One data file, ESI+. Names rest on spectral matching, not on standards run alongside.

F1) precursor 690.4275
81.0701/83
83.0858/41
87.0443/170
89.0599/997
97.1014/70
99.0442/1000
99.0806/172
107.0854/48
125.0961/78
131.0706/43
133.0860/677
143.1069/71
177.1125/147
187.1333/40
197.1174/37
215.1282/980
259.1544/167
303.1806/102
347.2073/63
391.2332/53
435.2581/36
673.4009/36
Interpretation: Likely formula C31H60O15 ([M+NH4]+, ion C31H64NO15+). Estimated probability 0.94. Retention time: 403 s.
Fragment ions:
- 347.2073 = C17H31O7+
- 303.1806 = C15H27O6+
- 259.1544 = C13H23O5+
- 215.1282 = C11H19O4+
- 177.1125 = C8H17O4+
- 143.1069 = C8H15O2+
- 133.0860 = C6H13O3+
- 131.0706 = C6H11O3+
- 125.0961 = C8H13O+
- 107.0854 = C8H11+
- 99.0806 = C6H11O+
- 99.0442 = C5H7O2+
- 97.1014 = C7H13+
- 89.0599 = C4H9O2+
- 87.0443 = C4H7O2+
- 83.0858 = C6H11+
- 81.0701 = C6H9+
Structure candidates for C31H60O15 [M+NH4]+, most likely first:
- C#CCOCCOCCOCCOCCOCCOCCOCCOCCOCCOCCOCCOCCOCCOCCO, p=0.18
- C=CC(=O)OCCOCCOCCOCCOCCOCCOCCOCCOCCOCCOCCOCCOCCOCC, p=0.06
- something else, p=0.76

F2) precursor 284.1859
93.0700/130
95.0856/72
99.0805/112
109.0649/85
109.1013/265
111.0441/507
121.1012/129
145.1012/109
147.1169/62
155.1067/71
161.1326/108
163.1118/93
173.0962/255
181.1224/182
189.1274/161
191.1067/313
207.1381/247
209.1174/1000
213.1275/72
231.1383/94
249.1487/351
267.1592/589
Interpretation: Likely formula C15H22O4 ([M+NH4]+, ion C15H26NO4+). Estimated probability 1.00. Retention time: 403 s.
Fragment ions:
- 267.1592 = C15H23O4+
- 249.1487 = C15H21O3+
- 231.1383 = C15H19O2+
- 213.1275 = C15H17O+
- 209.1174 = C12H17O3+
- 207.1381 = C13H19O2+
- 191.1067 = C12H15O2+
- 189.1274 = C13H17O+
- 181.1224 = C11H17O2+
- 173.0962 = C12H13O+
- 163.1118 = C11H15O+
- 161.1326 = C12H17+
- 155.1067 = C9H15O2+
- 147.1169 = C11H15+
- 145.1012 = C11H13+
- 121.1012 = C9H13+
- 111.0441 = C6H7O2+
- 109.1013 = C8H13+
- 109.0649 = C7H9O+
- 99.0805 = C6H11O+
- 95.0856 = C7H11+
- 93.0700 = C7H9+

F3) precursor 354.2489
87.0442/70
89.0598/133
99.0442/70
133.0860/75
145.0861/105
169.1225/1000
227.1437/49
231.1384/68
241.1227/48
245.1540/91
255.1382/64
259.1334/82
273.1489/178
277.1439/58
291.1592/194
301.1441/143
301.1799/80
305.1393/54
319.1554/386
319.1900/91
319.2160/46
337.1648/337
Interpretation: Likely formula C16H32O7 ([M+NH4]+, ion C16H36NO7+). Estimated probability 0.93. Retention time: 404 s.
Fragment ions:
- 169.1225 = C10H17O2+
- 145.0861 = C7H13O3+
- 133.0860 = C6H13O3+
- 99.0442 = C5H7O2+
- 89.0598 = C4H9O2+
- 87.0442 = C4H7O2+

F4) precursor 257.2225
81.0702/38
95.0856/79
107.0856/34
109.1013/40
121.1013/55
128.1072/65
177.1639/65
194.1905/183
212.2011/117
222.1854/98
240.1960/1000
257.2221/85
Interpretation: Likely formula C14H28N2O2 ([M+H]+, ion C14H29N2O2+). Class: Fatty Acyls. Estimated probability 0.79. Retention time: 405 s.
Fragment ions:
- 257.2221 = C14H29N2O2+ (precursor)
- 240.1960 = C14H26NO2+
- 222.1854 = C14H24NO+
- 212.2011 = C13H26NO+
- 194.1905 = C13H24N+
- 177.1639 = C13H21+
- 128.1072 = C7H14NO+
- 121.1013 = C9H13+
- 95.0856 = C7H11+
Structure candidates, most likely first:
- tetradecanediamide, NC(=O)CCCCCCCCCCCCC(N)=O as [M+H]+, p=0.44
- 13-cyanotridecanoic acid, N#CCCCCCCCCCCCCC(=O)O as [M+NH4]+, p=0.07
- something else, p=0.49

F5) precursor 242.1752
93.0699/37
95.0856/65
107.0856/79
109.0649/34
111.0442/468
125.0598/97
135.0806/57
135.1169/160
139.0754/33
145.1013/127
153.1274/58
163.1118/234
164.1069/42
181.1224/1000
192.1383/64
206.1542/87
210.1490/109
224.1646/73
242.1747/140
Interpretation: The ion is C13H24NO3+. Estimated probability 1.00. Retention time: 405 s.
Fragment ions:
- 242.1747 = C13H24NO3+ (precursor)
- 224.1646 = C13H22NO2+
- 210.1490 = C12H20NO2+
- 206.1542 = C13H20NO+
- 192.1383 = C12H18NO+
- 181.1224 = C11H17O2+
- 164.1069 = C10H14NO+
- 163.1118 = C11H15O+
- 153.1274 = C10H17O+
- 145.1013 = C11H13+
- 135.1169 = C10H15+
- 125.0598 = C7H9O2+
- 111.0442 = C6H7O2+
- 107.0856 = C8H11+
- 95.0856 = C7H11+

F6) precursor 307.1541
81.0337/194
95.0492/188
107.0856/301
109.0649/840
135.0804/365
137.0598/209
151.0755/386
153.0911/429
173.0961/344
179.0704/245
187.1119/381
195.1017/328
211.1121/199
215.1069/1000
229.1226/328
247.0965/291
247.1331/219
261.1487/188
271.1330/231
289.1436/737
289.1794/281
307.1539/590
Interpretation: The ion is C17H23O5+. Estimated probability 1.00. Retention time: 405 s.
Fragment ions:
- 307.1539 = C17H23O5+ (precursor)
- 289.1436 = C17H21O4+
- 271.1330 = C17H19O3+
- 261.1487 = C16H21O3+
- 247.1331 = C15H19O3+
- 247.0965 = C14H15O4+
- 229.1226 = C15H17O2+
- 215.1069 = C14H15O2+
- 211.1121 = C15H15O+
- 195.1017 = C11H15O3+
- 187.1119 = C13H15O+
- 179.0704 = C10H11O3+
- 173.0961 = C12H13O+
- 153.0911 = C9H13O2+
- 151.0755 = C9H11O2+
- 137.0598 = C8H9O2+
- 135.0804 = C9H11O+
- 109.0649 = C7H9O+
- 107.0856 = C8H11+
- 95.0492 = C6H7O+
- 81.0337 = C5H5O+

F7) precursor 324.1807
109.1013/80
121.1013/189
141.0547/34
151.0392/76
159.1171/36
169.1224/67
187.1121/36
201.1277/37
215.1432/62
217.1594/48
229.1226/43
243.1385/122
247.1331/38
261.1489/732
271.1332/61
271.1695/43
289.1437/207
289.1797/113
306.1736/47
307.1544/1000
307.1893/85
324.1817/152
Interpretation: Likely formula C17H22O5 ([M+NH4]+, ion C17H26NO5+). Estimated probability 0.97. Retention time: 406 s.
Fragment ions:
- 324.1817 = C17H26NO5+ (precursor)
- 307.1544 = C17H23O5+
- 289.1437 = C17H21O4+
- 271.1332 = C17H19O3+
- 261.1489 = C16H21O3+
- 243.1385 = C16H19O2+
- 229.1226 = C15H17O2+
- 217.1594 = C15H21O+
- 215.1432 = C15H19O+
- 169.1224 = C10H17O2+
- 151.0392 = C8H7O3+
- 121.1013 = C9H13+
- 109.1013 = C8H13+

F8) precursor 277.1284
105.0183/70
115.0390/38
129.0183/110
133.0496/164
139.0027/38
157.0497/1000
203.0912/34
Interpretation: [M+H]+, C12H20O7, CCOC(=O)CC(O)(CC(=O)OCC)C(=O)OCC, Triethyl citrate [level 2]. Compound class: Carboxylic acids and derivatives. Retention time: 406 s.
Fragment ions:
- 203.0912 = C9H15O5+
- 157.0497 = C7H9O4+
- 133.0496 = C5H9O4+
- 129.0183 = C5H5O4+
- 115.0390 = C5H7O3+
- 105.0183 = C3H5O4+

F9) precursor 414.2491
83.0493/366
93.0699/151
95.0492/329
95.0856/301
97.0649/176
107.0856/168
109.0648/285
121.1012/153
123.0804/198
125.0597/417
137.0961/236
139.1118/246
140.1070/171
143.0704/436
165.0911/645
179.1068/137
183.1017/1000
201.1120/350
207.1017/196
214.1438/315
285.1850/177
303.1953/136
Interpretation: Likely formula C21H35NO7 ([M+H]+, ion C21H36NO7+). Estimated probability 0.90. Retention time: 407 s.
Fragment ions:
- 303.1953 = C19H27O3+
- 285.1850 = C19H25O2+
- 214.1438 = C11H20NO3+
- 207.1017 = C12H15O3+
- 201.1120 = C10H17O4+
- 183.1017 = C10H15O3+
- 179.1068 = C11H15O2+
- 165.0911 = C10H13O2+
- 143.0704 = C7H11O3+
- 140.1070 = C8H14NO+
- 139.1118 = C9H15O+
- 137.0961 = C9H13O+
- 125.0597 = C7H9O2+
- 123.0804 = C8H11O+
- 121.1012 = C9H13+
- 109.0648 = C7H9O+
- 107.0856 = C8H11+
- 97.0649 = C6H9O+
- 95.0856 = C7H11+
- 95.0492 = C6H7O+
- 93.0699 = C7H9+
- 83.0493 = C5H7O+

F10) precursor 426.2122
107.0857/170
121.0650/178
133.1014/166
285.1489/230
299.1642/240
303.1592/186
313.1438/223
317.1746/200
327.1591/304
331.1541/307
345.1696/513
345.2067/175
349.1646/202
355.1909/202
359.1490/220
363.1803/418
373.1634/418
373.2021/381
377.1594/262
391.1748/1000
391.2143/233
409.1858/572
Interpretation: Likely formula C21H28O8 ([M+NH4]+, ion C21H32NO8+). Estimated probability 0.96. Retention time: 407 s.
Fragment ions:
- 409.1858 = C21H29O8+
- 391.1748 = C21H27O7+
- 377.1594 = C20H25O7+
- 363.1803 = C20H27O6+
- 359.1490 = C20H23O6+
- 349.1646 = C19H25O6+
- 345.1696 = C20H25O5+
- 331.1541 = C19H23O5+
- 327.1591 = C20H23O4+
- 317.1746 = C19H25O4+
- 313.1438 = C19H21O4+
- 303.1592 = C18H23O4+
- 299.1642 = C19H23O3+
- 285.1489 = C18H21O3+
- 133.1014 = C10H13+
- 121.0650 = C8H9O+
- 107.0857 = C8H11+

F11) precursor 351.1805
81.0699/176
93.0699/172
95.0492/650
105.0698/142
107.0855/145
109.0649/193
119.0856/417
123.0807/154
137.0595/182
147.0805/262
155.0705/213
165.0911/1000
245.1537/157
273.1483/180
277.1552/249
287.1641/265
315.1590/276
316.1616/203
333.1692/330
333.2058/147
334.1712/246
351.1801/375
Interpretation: The ion is C19H27O6+. Estimated probability 1.00. Retention time: 408 s.
Fragment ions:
- 351.1801 = C19H27O6+ (precursor)
- 333.1692 = C19H25O5+
- 315.1590 = C19H23O4+
- 287.1641 = C18H23O3+
- 273.1483 = C17H21O3+
- 245.1537 = C16H21O2+
- 165.0911 = C10H13O2+
- 155.0705 = C8H11O3+
- 147.0805 = C10H11O+
- 137.0595 = C8H9O2+
- 123.0807 = C8H11O+
- 119.0856 = C9H11+
- 109.0649 = C7H9O+
- 107.0855 = C8H11+
- 105.0698 = C8H9+
- 95.0492 = C6H7O+
- 93.0699 = C7H9+
- 81.0699 = C6H9+

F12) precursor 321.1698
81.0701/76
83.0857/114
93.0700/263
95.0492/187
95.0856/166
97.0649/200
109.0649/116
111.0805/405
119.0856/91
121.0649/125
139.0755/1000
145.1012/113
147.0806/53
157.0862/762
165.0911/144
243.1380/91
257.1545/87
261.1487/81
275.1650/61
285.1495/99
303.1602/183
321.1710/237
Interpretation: The ion is C18H25O5+. Estimated probability 1.00. Retention time: 409 s.
Fragment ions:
- 321.1710 = C18H25O5+ (precursor)
- 303.1602 = C18H23O4+
- 285.1495 = C18H21O3+
- 275.1650 = C17H23O3+
- 261.1487 = C16H21O3+
- 257.1545 = C17H21O2+
- 243.1380 = C16H19O2+
- 165.0911 = C10H13O2+
- 157.0862 = C8H13O3+
- 147.0806 = C10H11O+
- 145.1012 = C11H13+
- 139.0755 = C8H11O2+
- 121.0649 = C8H9O+
- 119.0856 = C9H11+
- 111.0805 = C7H11O+
- 109.0649 = C7H9O+
- 97.0649 = C6H9O+
- 95.0856 = C7H11+
- 95.0492 = C6H7O+
- 93.0700 = C7H9+
- 83.0857 = C6H11+
- 81.0701 = C6H9+

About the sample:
Source given for the study: Ocean Environmental Samples
MS platform: Q Exactive
Study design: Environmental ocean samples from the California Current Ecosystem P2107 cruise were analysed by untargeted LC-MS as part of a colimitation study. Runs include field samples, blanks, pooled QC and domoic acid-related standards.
Method: Q Exactive
Dataset: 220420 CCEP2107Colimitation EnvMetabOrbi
Tags: Ocean
Accession: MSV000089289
